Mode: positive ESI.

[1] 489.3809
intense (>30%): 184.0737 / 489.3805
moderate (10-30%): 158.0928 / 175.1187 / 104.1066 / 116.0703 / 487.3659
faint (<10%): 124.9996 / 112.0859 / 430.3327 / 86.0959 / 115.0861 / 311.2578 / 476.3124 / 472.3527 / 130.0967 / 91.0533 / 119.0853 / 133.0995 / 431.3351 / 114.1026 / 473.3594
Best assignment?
Ion C28H49N4O3+; neutral C28H48N4O3, RDBE 7; structure open. Retention time: 6.3 min.
Fragment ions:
  86.0959 = C5H12N+
  104.1066 = C5H14NO+
  112.0859 = C5H10N3+
  115.0861 = C5H11N2O+
  116.0703 = C5H10NO2+
  158.0928 = C6H12N3O2+
  175.1187 = C6H15N4O2+
  184.0737 = C10H8N4+•
  311.2578 = C19H35O3+
  472.3527 = C28H46N3O3+ (loss of NH3)
  489.3805 = C28H49N4O3+ (precursor)

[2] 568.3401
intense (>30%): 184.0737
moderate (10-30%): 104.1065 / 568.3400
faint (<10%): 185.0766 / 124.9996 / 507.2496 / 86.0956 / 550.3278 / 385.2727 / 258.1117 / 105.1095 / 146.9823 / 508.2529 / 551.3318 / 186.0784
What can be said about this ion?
Level 3: LPC 22:6 | C30H50NO7P | [M+H]+. Retention time: 6.4 min.
Fragment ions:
  86.0956 = C5H12N+
  104.1065 = C5H14NO+
  124.9996 = C2H6O4P+
  184.0737 = C5H15NO4P+
  568.3400 = C30H51NO7P+ (precursor)

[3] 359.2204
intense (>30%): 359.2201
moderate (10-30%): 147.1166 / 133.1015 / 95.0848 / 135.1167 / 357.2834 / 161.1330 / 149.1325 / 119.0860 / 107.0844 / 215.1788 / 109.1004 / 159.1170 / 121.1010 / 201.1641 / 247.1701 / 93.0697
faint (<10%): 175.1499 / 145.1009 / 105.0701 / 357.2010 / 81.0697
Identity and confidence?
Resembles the [M+Na]+ spectrum of a known compound (CC(CCC(=O)O)C1CCC2C3CCC4C(O)C(O)CCC4(C)C3CCC12C, m/z 415.2819); the precursor differs by -C4H8. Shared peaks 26, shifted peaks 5. Likely C20H32O4, observed as [M+Na]+. The formula is firmer than the structure. Retention time: 6.4 min.
Fragment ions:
  93.0697 = C7H9+
  95.0848 = C7H11+
  105.0701 = C8H9+
  107.0844 = C8H11+
  109.1004 = C8H13+
  119.0860 = C9H11+
  121.1010 = C9H13+
  133.1015 = C10H13+
  135.1167 = C10H15+
  145.1009 = C11H13+
  147.1166 = C11H15+
  149.1325 = C11H17+
  159.1170 = C12H15+
  161.1330 = C12H17+
  201.1641 = C15H21+
  215.1788 = C16H23+
  359.2201 = C20H32NaO4+ (precursor)

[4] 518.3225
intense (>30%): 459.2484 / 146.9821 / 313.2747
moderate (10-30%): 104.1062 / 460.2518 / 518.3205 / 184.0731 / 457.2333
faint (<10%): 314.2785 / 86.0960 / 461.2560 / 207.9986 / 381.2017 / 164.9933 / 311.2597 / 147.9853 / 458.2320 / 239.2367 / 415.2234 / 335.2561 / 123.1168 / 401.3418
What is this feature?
[M+Na]+ of C24H50NO7P. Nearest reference: LPC 16:0; the fit is partial. Compound class: lysophosphatidylcholine. Retention time: 6.5 min.
Fragment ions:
  86.0960 = C5H12N+
  104.1062 = C5H14NO+
  123.1168 = C9H15+
  146.9821 = C2H5NaO4P+
  459.2484 = C21H41NaO7P+ (loss of C3H9N)
  518.3205 = C24H50NNaO7P+ (precursor)

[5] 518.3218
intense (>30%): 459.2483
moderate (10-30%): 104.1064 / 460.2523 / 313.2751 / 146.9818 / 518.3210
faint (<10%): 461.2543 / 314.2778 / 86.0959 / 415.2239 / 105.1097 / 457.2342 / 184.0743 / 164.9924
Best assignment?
C24H50NO7P, [M+Na]+: LPC 16:0 or an isomer (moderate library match). Class: lysophosphatidylcholine. Retention time: 6.5 min.
Fragment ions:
  86.0959 = C5H12N+
  104.1064 = C5H14NO+
  146.9818 = C2H5NaO4P+
  313.2751 = C22H35N+•
  459.2483 = C21H41NaO7P+ (loss of C3H9N)
  518.3210 = C24H50NNaO7P+ (precursor)

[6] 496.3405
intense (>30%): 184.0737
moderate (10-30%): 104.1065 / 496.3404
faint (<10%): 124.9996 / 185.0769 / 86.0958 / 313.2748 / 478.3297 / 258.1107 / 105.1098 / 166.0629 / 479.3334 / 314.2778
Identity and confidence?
Level 3: LPC 16:0 | C24H50NO7P | [M+H]+. Retention time: 6.5 min.
Fragment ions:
  86.0958 = C5H12N+
  104.1065 = C5H14NO+
  124.9996 = C2H6O4P+
  184.0737 = C5H15NO4P+
  478.3297 = C24H49NO6P+ (loss of H2O)
  496.3404 = C24H51NO7P+ (precursor)

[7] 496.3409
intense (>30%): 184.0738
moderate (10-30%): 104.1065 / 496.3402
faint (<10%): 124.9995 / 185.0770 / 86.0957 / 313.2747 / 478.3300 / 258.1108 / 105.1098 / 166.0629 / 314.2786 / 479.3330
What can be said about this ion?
Fragments are those of a lysophosphatidylcholine. Mass fits LPC 16:0, C24H50NO7P, as [M+H]+. Retention time: 6.5 min.
Fragment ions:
  86.0957 = C5H12N+
  104.1065 = C5H14NO+
  124.9995 = C2H6O4P+
  184.0738 = C5H15NO4P+
  478.3300 = C24H49NO6P+ (loss of H2O)
  496.3402 = C24H51NO7P+ (precursor)

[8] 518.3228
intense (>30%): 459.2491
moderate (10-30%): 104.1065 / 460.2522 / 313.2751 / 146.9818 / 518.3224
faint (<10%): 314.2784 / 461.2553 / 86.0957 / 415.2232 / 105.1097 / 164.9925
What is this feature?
Tentative: LPC 16:0 (C24H50NO7P, [M+Na]+). Class: lysophosphatidylcholine. Retention time: 6.5 min.
Fragment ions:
  86.0957 = C5H12N+
  104.1065 = C5H14NO+
  146.9818 = C2H5NaO4P+
  313.2751 = C22H35N+•
  459.2491 = C21H41NaO7P+ (loss of C3H9N)
  518.3224 = C24H50NNaO7P+ (precursor)

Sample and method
Source: Kyphosus vaigiensis
Mass spectrometer: maXis
Preparation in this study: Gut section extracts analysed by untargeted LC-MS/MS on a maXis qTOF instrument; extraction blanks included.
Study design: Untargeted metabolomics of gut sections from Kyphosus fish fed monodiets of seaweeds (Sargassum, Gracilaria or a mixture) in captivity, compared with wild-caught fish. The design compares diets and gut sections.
Treatment: Gracilaria diet
Setting: farmed
Material: gut (foregut or midgut)
Dataset: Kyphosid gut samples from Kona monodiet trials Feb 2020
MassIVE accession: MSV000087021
